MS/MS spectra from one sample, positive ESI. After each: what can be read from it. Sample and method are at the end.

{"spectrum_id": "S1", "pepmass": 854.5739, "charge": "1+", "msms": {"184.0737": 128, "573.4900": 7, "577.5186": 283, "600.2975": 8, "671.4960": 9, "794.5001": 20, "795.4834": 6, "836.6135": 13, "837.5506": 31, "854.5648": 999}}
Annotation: Formula only (level 4): ion C43H85NO13P+; adduct uncertain. It comes off at 5.7 min.
Peak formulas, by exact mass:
837.5506: C43H82O13P+ loss of NH3
577.5186: C37H69O4+
184.0737: C5H15NO4P+

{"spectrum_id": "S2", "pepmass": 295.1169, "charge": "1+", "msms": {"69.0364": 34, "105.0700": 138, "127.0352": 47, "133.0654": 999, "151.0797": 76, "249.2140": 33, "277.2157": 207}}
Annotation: The ion is C15H19O6+. It comes off at 0.6 min.
Peak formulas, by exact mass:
133.0654: C9H9O+
105.0700: C8H9+

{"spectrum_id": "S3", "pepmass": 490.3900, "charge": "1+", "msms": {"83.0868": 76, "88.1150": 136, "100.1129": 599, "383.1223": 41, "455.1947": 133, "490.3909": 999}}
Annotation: The ion is C30H52NO4+. It comes off at 3.0 min.
Peak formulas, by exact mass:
490.3909: precursor
100.1129: C6H14N+
83.0868: C6H11+
Chance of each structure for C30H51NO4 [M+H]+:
CCOC(=O)C1CCC2C3CCC4CC(O)C(OCC)CC4(C)C3C(NC3CCCCC3)CC12C (0.07)
CC(CCC(=O)NC1CCCCC1)C1CCC2C3C(O)CC4CC(O)CCC4(C)C3CC(O)C12C (0.03)
none of these (0.90)

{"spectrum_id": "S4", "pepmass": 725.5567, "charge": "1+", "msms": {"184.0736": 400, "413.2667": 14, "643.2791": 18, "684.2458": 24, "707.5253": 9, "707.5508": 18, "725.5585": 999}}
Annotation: Lipid SM 36:4;O2 (C41H77N2O6P, [M+H]+); chains and positions are not fixed. It comes off at 5.1 min.
Peak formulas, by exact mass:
725.5585: precursor
707.5508: C41H76N2O5P+ loss of H2O
184.0736: C5H15NO4P+

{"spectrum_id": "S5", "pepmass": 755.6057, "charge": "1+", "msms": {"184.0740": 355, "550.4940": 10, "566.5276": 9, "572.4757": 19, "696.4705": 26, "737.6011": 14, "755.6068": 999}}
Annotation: SM 38:3;O2, C43H83N2O6P, [M+H]+; sphingomyelin by its class-specific fragments. It comes off at 6.1 min.
Peak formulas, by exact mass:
755.6068: precursor
184.0740: C5H15NO4P+

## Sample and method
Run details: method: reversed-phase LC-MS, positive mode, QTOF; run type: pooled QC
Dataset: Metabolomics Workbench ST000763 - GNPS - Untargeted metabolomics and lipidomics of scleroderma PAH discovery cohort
